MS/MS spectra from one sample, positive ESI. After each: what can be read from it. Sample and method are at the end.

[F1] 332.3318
DOMINANT [>70%]: 119.0858 [C9H11+]	332.3320 [precursor]
MINOR [10-30%]: 91.0545 [C7H7+]	212.2379 [C14H30N+]
TRACE [<10%]: 117.0700	214.2531	240.2693 [C16H34N+ (loss of C7H8)]
Call: Ion formula C23H42N+; adduct and structure open. RT 748 s.

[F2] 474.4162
DOMINANT [>70%]: 103.0392 [C4H7O3+]	133.0863
MAJOR [30-70%]: 103.0756 [C5H11O2+]	121.0861 [C5H13O3+]
MINOR [10-30%]: 81.0701 [C6H9+]	83.0858 [C6H11+]	87.0444 [C4H7O2+]	95.0858 [C7H11+]	97.1014 [C7H13+]	109.1012 [C8H13+]	179.0921 [C7H15O5+]	325.3095
TRACE [<10%]: 107.0854 [C8H11+]	111.1175 [C8H15+]	115.0750 [C6H11O2+]	117.0550 [C5H9O3+]	119.0705 [C5H11O3+]	119.0858 [C9H11+]	121.1015 [C9H13+]	123.0812 [C8H11O+]	123.1170 [C9H15+]	183.1378 [C11H19O2+]	275.3375	431.3752	457.3865
Call: Best ion formula, uncertain: C27H56NO5+. RT 768 s.

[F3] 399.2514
DOMINANT [>70%]: 199.0734 [C6H16O5P+]
MAJOR [30-70%]: 101.0963 [C6H13O+ (piece *CCOCCCC)]	299.1623 [C12H28O6P+ (piece *OP(=O)(OCCOCCCC)OCCOCCCC)]
MINOR [10-30%]: 83.0859 [C6H11+]	98.9845 [H4O4P+]	143.0107 [C2H8O5P+]
TRACE [<10%]: 81.0703	89.0601	95.0858	109.1013	117.0551	125.0000 [C2H6O4P+]	142.1233	225.0888 [C8H18O5P+]	243.1011	296.2957	399.2520 [precursor]
Call: C18H39O7P, seen as [M+H]+. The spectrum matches Tri(butoxyethyl)phosphate, CCCCOCCOP(=O)(OCCOCCCC)OCCOCCCC (MSI level 2). RT 759 s.

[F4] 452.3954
DOMINANT [>70%]: 89.0600	133.0862
MAJOR [30-70%]: 239.1495 [C10H23O6+]
MINOR [10-30%]: 85.1015 [C6H13+]	177.1126
TRACE [<10%]: 87.0442	95.0856	99.1170	107.0706	113.1326	117.0548	121.1016	130.0865	151.0968 [C6H15O4+]	195.1228 [C8H19O5+]	197.2266	221.1382	435.3691 [C24H51O6+ (loss of NH3)]
Call: C24H54NO6+; most likely C24H50O6 as [M+NH4]+. No structure assigned. RT 746 s.
Chance of each structure for C24H50O6 [M+NH4]+: CCCCCCCCCCCCCCOCCOCCOCCOCCOCCO, p=0.55; not listed, p=0.45

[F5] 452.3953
DOMINANT [>70%]: 89.0600	133.0862
MAJOR [30-70%]: 239.1495 [C10H23O6+]
MINOR [10-30%]: 85.1015 [C6H13+]	177.1128
TRACE [<10%]: 87.0444	91.0545	93.0700	97.1014	107.0706	109.1010	130.0866	151.0968 [C6H15O4+]	195.1236 [C8H19O5+]	197.2260	197.9268	221.1404	435.3685 [C24H51O6+ (loss of NH3)]
Call: C24H54NO6+; most likely C24H50O6 as [M+NH4]+. No structure assigned. RT 758 s.
Chance of each structure for C24H50O6 [M+NH4]+: CCCCCCCCCCCCCCOCCOCCOCCOCCOCCO, p=0.55; not listed, p=0.45

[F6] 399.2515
DOMINANT [>70%]: 199.0734 [C6H16O5P+]
MAJOR [30-70%]: 101.0964 [C6H13O+ (piece *CCOCCCC)]	299.1625 [C12H28O6P+ (piece *OP(=O)(OCCOCCCC)OCCOCCCC)]
MINOR [10-30%]: 83.0859 [C6H11+]	98.9844 [H4O4P+]	143.0107 [C2H8O5P+]
TRACE [<10%]: 81.0701	89.0599	95.0859	121.1020	125.0001 [C2H6O4P+]	142.1229	173.0959	225.0885 [C8H18O5P+]	243.0999 [C8H20O6P+]	296.2953	399.2527 [precursor]
Call: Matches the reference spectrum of Tri(butoxyethyl)phosphate. Formula C18H39O7P, ion [M+H]+, structure CCCCOCCOP(=O)(OCCOCCCC)OCCOCCCC. RT 765 s.

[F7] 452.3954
DOMINANT [>70%]: 89.0599
MAJOR [30-70%]: 133.0862	239.1495 [C10H23O6+]
MINOR [10-30%]: 85.1015 [C6H13+]	170.1541 [C10H20NO+]	435.3679 [C24H51O6+ (loss of NH3)]
TRACE [<10%]: 81.0702	83.0859	87.0444	95.0859	97.1015	99.1169	101.0600	107.0707	111.1173	113.1330	117.0913	126.8337	127.9972	130.0868	151.0971 [C6H15O4+]	177.1126	188.1651	195.1233	197.2270	285.2780	391.3439
Call: C24H54NO6+; most likely C24H50O6 as [M+NH4]+. No structure assigned. RT 772 s.
Chance of each structure for C24H50O6 [M+NH4]+: CCCCCCCCCCCCCCOCCOCCOCCOCCOCCO, p=0.54; not listed, p=0.46

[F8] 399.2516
DOMINANT [>70%]: 199.0734 [C6H16O5P+]
MAJOR [30-70%]: 101.0964 [C6H13O+ (piece *CCOCCCC)]	299.1625 [C12H28O6P+ (piece *OP(=O)(OCCOCCCC)OCCOCCCC)]
MINOR [10-30%]: 83.0859 [C6H11+]	98.9844 [H4O4P+]	143.0107 [C2H8O5P+]
TRACE [<10%]: 81.0703	89.0598	125.0000 [C2H6O4P+]	142.1230	225.0895 [C8H18O5P+]	243.0995 [C8H20O6P+]	296.2956	399.2520 [precursor]
Call: C18H39O7P, seen as [M+H]+. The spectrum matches Tri(butoxyethyl)phosphate, C(C)CCOCCOP(=O)(OCCOCCCC)OCCOCCCC (MSI level 2). RT 747 s.

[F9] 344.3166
DOMINANT [>70%]: 88.0760 [C4H10NO+]
MAJOR [30-70%]: 89.0599	283.2639 [C18H35O2+ (loss of C2H7NO)]	344.3171 [precursor]
MINOR [10-30%]: 106.0865 [C4H12NO2+]	133.0862	327.2021
TRACE [<10%]: 81.0701	95.0859	109.1014	177.1124	212.2384	239.1495
Call: C20H42NO3+; most likely C20H41NO3 as [M+H]+. No structure assigned. RT 746 s.
Chance of each structure for C20H41NO3 [M+H]+: N,N-bis(2-hydroxyethyl)hexadecanamide, CCCCCCCCCCCCCCCC(=O)N(CCO)CCO, p=0.22; 2-(2-hydroxyethylamino)ethyl hexadecanoate, CCCCCCCCCCCCCCCC(=O)OCCNCCO (in silico), p=0.04; not listed, p=0.74

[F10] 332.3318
DOMINANT [>70%]: 119.0858 [C9H11+]	332.3319 [precursor]
MINOR [10-30%]: 91.0544 [C7H7+]	212.2376 [C14H30N+]	240.2691 [C16H34N+ (loss of C7H8)]
TRACE [<10%]: 117.0702	214.2537
Call: Best ion formula, uncertain: C23H42N+. RT 755 s.

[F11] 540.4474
DOMINANT [>70%]: 89.0599
MAJOR [30-70%]: 133.0862
MINOR [10-30%]: 85.1014 [C6H13+]	177.1126	327.2020 [C14H31O8+]
TRACE [<10%]: 81.0701	83.0858	87.0443 [C4H7O2+]	95.0859	97.1014	99.1169	107.0706	109.1012	113.1325	117.0911	121.0651	130.0865	165.0910	197.2274	221.1375	239.1494 [C10H23O6+]	264.2688	265.2728	266.2776	271.1550 [C14H23O5+]	283.1758 [C12H27O7+]	329.3066	523.4211 [C28H59O8+ (loss of NH3)]
Call: C28H62NO8+; most likely C28H58O8 as [M+NH4]+. No structure assigned. RT 769 s.
Chance of each structure for C28H58O8 [M+NH4]+: CCCCCCCCCCCCCCOCCOCCOCCOCCOCCOCCOCCO, p=0.56; not listed, p=0.44

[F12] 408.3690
DOMINANT [>70%]: 89.0599	195.1232 [C8H19O5+]
MAJOR [30-70%]: 133.0862
MINOR [10-30%]: 85.1016 [C6H13+]	151.0970 [C6H15O4+]	177.1128
TRACE [<10%]: 81.0702	83.0858	95.0862	97.1013	107.0705 [C4H11O3+]	109.1012	130.0864	149.8548	163.1472	387.1131	391.3435 [C22H47O5+ (loss of NH3)]	408.3683 [precursor]
Call: C22H50NO5+; most likely C22H46O5 as [M+NH4]+. No structure assigned. Class: Organooxygen compounds. RT 748 s.
Chance of each structure for C22H46O5 [M+NH4]+: 2-[2-[2-(2-tetradecoxyethoxy)ethoxy]ethoxy]ethanol, CCCCCCCCCCCCCCOCCOCCOCCOCCO, p=0.61; not listed, p=0.39

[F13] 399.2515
DOMINANT [>70%]: 199.0734 [C6H16O5P+]
MAJOR [30-70%]: 101.0963 [C6H13O+ (piece *CCOCCCC)]	299.1624 [C12H28O6P+ (piece *OP(=O)(OCCOCCCC)OCCOCCCC)]
MINOR [10-30%]: 83.0858 [C6H11+]	98.9843 [H4O4P+]	143.0107 [C2H8O5P+]
TRACE [<10%]: 89.0599	95.0858	117.0546	124.9998 [C2H6O4P+]	142.1232	225.0896 [C8H18O5P+]	243.0995 [C8H20O6P+]	296.2963	399.2521 [precursor]
Call: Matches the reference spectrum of Tri(butoxyethyl)phosphate. Formula C18H39O7P, ion [M+H]+, structure CCCCOCCOP(=O)(OCCOCCCC)OCCOCCCC. RT 771 s.

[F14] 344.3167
DOMINANT [>70%]: 88.0759 [C4H10NO+]
MAJOR [30-70%]: 89.0599	106.0864 [C4H12NO2+]	283.2637	344.3168 [precursor]
MINOR [10-30%]: 133.0862	327.2020
TRACE [<10%]: 81.0704 [C6H9+]	85.1014 [C6H13+]	87.0443 [C4H7O2+]	95.0857 [C7H11+]	107.0706	109.1013 [C8H13+]	177.1123	212.2382	239.1490
Call: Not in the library, but it fragments like GABA-C16:0 (CCCCCCCCCCCCCCCC(=O)NCCCC(=O)O) offset by +2.0157 = +H2. That gives C20H41NO3 ([M+H]+). The formula is firmer than the structure. RT 754 s.

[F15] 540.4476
DOMINANT [>70%]: 89.0599
MAJOR [30-70%]: 133.0862
MINOR [10-30%]: 85.1015 [C6H13+]	177.1125	327.2026 [C14H31O8+]
TRACE [<10%]: 81.0703	83.0859	87.0444	95.0857	97.1012	99.1169	107.0704	111.1171	117.0913	127.1484	130.0863	131.0707	195.1237	197.2267	221.1391	239.1492	264.2702	265.2727	266.2765	283.1753	285.2787	329.3053	523.4208 [C28H59O8+ (loss of NH3)]
Call: C28H62NO8+; most likely C28H58O8 as [M+NH4]+. No structure assigned. Class: Organooxygen compounds. RT 775 s.
Chance of each structure for C28H58O8 [M+NH4]+: CCCCCCCCCCCCCCOCCOCCOCCOCCOCCOCCOCCO, p=0.56; not listed, p=0.44

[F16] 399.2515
DOMINANT [>70%]: 199.0734 [C6H16O5P+]
MAJOR [30-70%]: 101.0964 [C6H13O+ (piece *CCOCCCC)]	299.1626 [C12H28O6P+ (piece *OP(=O)(OCCOCCCC)OCCOCCCC)]
MINOR [10-30%]: 83.0858 [C6H11+]	98.9844 [H4O4P+]	143.0108 [C2H8O5P+]
TRACE [<10%]: 95.0856	109.1015	121.1016	124.9999 [C2H6O4P+]	142.1230	225.0891 [C8H18O5P+]	243.0995 [C8H20O6P+]	296.2939	399.2506 [precursor]
Call: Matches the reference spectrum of Tri(butoxyethyl)phosphate. Formula C18H39O7P, ion [M+H]+, structure C(C)CCOCCOP(=O)(OCCOCCCC)OCCOCCCC. RT 753 s.

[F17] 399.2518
DOMINANT [>70%]: 199.0734 [C6H16O5P+]
MAJOR [30-70%]: 101.0964 [C6H13O+ (piece *CCOCCCC)]	299.1624 [C12H28O6P+ (piece *OP(=O)(OCCOCCCC)OCCOCCCC)]
MINOR [10-30%]: 83.0859 [C6H11+]	98.9844 [H4O4P+]	143.0108 [C2H8O5P+]
TRACE [<10%]: 89.0598	117.0550	121.1015	125.0000 [C2H6O4P+]	142.1232	225.0898 [C8H18O5P+]	243.1006 [C8H20O6P+]	255.2117	296.2957	399.2522 [precursor]
Call: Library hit: Tri(butoxyethyl)phosphate; C18H39O7P; [M+H]+; CCCCOCCOP(=O)(OCCOCCCC)OCCOCCCC. RT 741 s.

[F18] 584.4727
DOMINANT [>70%]: 89.0599 [C4H9O2+]
MAJOR [30-70%]: 133.0862
MINOR [10-30%]: 85.1015 [C6H13+]	177.1125 [C8H17O4+]	371.2282 [C16H35O9+]
TRACE [<10%]: 81.0702	83.0859 [C6H11+]	87.0443 [C4H7O2+]	95.0857	97.1015 [C7H13+]	105.0705	107.0709 [C4H11O3+]	109.1015	111.1170 [C8H15+]	117.0911 [C6H13O2+]	130.0868	131.0706 [C6H11O3+]	135.1174	147.1169	197.2265 [C14H29+]	221.1389 [C10H21O5+]	239.1503 [C10H23O6+]	283.1759 [C12H27O7+]	285.2793 [C18H37O2+]	327.2030	549.4520	567.4482 [C30H63O9+ (loss of NH3)]	584.4739 [precursor]
Call: Level 3: related to the [M+NH4]+ ion of Polidocanol, CCCCCCCCCCCCOCCOCCOCCOCCOCCOCCOCCOCCOCCO, with -O (-15.9949 Da). Formula C30H62O9, [M+NH4]+. The formula is firmer than the structure. RT 773 s.

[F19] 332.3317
DOMINANT [>70%]: 119.0858 [C9H11+]	332.3319 [precursor]
MINOR [10-30%]: 91.0544 [C7H7+]	212.2378 [C14H30N+]	240.2691 [C16H34N+ (loss of C7H8)]
TRACE [<10%]: 117.0701	214.2533	240.2446
Call: Best ion formula, uncertain: C23H42N+. RT 771 s.

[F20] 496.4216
DOMINANT [>70%]: 89.0599
MAJOR [30-70%]: 133.0862	283.1757 [C12H27O7+]
MINOR [10-30%]: 85.1015 [C6H13+]	177.1125
TRACE [<10%]: 83.0860	87.0442	93.0701	99.1169	107.0705	121.0649 [C8H9O+]	127.1483	130.0867	151.0967	165.0910	195.1236	197.2267	221.1385	227.1281 [C12H19O4+]	239.1493 [C10H23O6+]	479.3949 [C26H55O7+ (loss of NH3)]
Call: C26H58NO7+; most likely C26H54O7 as [M+NH4]+. No structure assigned. Class: Organooxygen compounds. RT 751 s.
Chance of each structure for C26H54O7 [M+NH4]+: 3,6,9,12,15,18-Hexaoxadotriacontan-1-ol, CCCCCCCCCCCCCCOCCOCCOCCOCCOCCOCCO, p=0.30; CCCCCCCCCCCCC(C)OCCOCCOCCOCCOCCOCCO (in silico), p=0.07; not listed, p=0.63

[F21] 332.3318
DOMINANT [>70%]: 119.0858 [C9H11+]	332.3319 [precursor]
MINOR [10-30%]: 91.0544 [C7H7+]	212.2378 [C14H30N+]
TRACE [<10%]: 117.0700	214.2536	240.2694 [C16H34N+ (loss of C7H8)]
Call: Ion formula C23H42N+; adduct and structure open. Class: Benzene and substituted derivatives. RT 742 s.

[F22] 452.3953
DOMINANT [>70%]: 89.0599	133.0862
MAJOR [30-70%]: 239.1495 [C10H23O6+]
MINOR [10-30%]: 85.1015 [C6H13+]	177.1125
TRACE [<10%]: 81.0702	87.0445	91.0544 [C7H7+]	97.1014	99.1171	101.0600	107.0705	111.1175	113.1326	115.0754	130.0865	147.1017	151.0968 [C6H15O4+]	195.1229 [C8H19O5+]	197.2267	269.2479	313.3009	315.3069	435.3702
Call: C24H54NO6+; most likely C24H50O6 as [M+NH4]+. No structure assigned. RT 752 s.
Chance of each structure for C24H50O6 [M+NH4]+: CCCCCCCCCCCCCCOCCOCCOCCOCCOCCO, p=0.55; not listed, p=0.45

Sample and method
Source given for the study: environmental samples
Acquired on: Q Exactive
Preparation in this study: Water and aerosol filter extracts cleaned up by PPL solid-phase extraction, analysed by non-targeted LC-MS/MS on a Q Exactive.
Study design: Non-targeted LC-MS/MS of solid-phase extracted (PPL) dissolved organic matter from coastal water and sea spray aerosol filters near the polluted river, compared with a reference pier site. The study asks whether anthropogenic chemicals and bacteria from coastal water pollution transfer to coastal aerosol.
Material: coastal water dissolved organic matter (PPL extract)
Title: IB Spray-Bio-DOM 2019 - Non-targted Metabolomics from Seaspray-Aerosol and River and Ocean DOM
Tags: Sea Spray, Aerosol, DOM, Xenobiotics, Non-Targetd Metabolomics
